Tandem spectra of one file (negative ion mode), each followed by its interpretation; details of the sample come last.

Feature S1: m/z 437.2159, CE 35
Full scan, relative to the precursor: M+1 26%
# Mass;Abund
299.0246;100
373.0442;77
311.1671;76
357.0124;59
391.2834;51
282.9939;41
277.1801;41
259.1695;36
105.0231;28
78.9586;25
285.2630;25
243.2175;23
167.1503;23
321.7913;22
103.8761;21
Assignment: Unknown. Elutes at 112 s.

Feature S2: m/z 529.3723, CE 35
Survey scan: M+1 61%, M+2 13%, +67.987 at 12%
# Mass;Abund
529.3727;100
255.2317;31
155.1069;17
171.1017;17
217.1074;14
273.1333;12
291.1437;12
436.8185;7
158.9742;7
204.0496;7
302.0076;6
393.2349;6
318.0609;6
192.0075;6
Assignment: Likely formula C29H54O8 ([M-H]-, ion C29H53O8-). Estimated probability 0.94. Elutes at 134 s.
Peak assignments: 155.1069: C9H15O2- | 171.1017: C9H15O3- | 217.1074: C10H17O5- | 255.2317: C16H31O2- | 273.1333: C13H21O6- | 291.1437: C13H23O7- | 529.3727: precursor

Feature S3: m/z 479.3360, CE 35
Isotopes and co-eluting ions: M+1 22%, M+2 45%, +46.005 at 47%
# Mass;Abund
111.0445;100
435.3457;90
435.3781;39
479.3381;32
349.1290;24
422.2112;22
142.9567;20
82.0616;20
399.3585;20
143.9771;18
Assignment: Composition C28H47O6-; not identified further. Class: Glycerolipids. Another ion of the same compound would help confirm this. Estimated probability 0.97. Elutes at 135 s.
Peak assignments: 111.0445: C6H7O2- | 435.3457: C27H47O4- (CO2 lost) | 479.3381: precursor

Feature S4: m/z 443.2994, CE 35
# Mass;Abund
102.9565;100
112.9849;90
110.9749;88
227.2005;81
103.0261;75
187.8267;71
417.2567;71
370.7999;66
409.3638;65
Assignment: Unknown. Elutes at 133 s.

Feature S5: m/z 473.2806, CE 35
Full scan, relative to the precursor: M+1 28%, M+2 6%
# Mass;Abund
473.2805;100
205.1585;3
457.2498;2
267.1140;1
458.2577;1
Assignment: Composition C28H42O4P-; not identified further. Estimated probability 0.99. Elutes at 126 s.
Peak assignments: 205.1585: C14H21O- | 267.1140: C14H20O3P- | 457.2498: C27H38O4P- (CH4 lost) | 473.2805: precursor

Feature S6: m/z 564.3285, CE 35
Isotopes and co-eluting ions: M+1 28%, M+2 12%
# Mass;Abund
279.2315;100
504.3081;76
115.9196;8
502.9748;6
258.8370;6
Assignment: Level 3: LPC 18:2 | C26H50NO7P | [M+HCOO]-. Elutes at 130 s.
Peak assignments: 279.2315: C18H31O2- | 504.3081: C25H47NO7P- (C2H4O2 lost)

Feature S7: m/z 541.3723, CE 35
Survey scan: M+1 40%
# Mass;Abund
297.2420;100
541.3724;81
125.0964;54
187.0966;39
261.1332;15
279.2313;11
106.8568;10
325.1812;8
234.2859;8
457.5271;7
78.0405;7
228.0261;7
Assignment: Likely formula C30H54O8 ([M-H]-, ion C30H53O8-). Estimated probability 0.97. Elutes at 118 s.
Peak assignments: 125.0964: C8H13O- | 187.0966: C9H15O4- | 261.1332: C12H21O6- | 279.2313: C18H31O2- | 297.2420: C18H33O3- | 541.3724: precursor

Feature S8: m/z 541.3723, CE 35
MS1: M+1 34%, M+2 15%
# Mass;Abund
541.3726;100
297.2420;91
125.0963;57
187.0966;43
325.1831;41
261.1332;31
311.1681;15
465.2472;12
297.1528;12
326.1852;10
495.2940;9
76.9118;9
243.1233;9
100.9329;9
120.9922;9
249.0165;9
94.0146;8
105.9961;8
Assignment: Likely formula C30H54O8 ([M-H]-, ion C30H53O8-). Estimated probability 0.95. Elutes at 114 s.
Peak assignments: 125.0963: C8H13O- | 187.0966: C9H15O4- | 243.1233: C12H19O5- | 261.1332: C12H21O6- | 297.1528: C12H25O8- | 297.2420: C18H33O3- | 311.1681: C13H27O8- | 325.1831: C14H29O8- | 541.3726: precursor

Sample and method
Sample origin: Homo sapiens
Mass spectrometer: Obitrap ID-X Tribrid
Sample: decomposition stage: Fresh; method: HILIC, negative ESI, metabolomics; clinical group: deceased body donor; time: 2-10 days (fresh, pre-placement); material: tibial bone
Data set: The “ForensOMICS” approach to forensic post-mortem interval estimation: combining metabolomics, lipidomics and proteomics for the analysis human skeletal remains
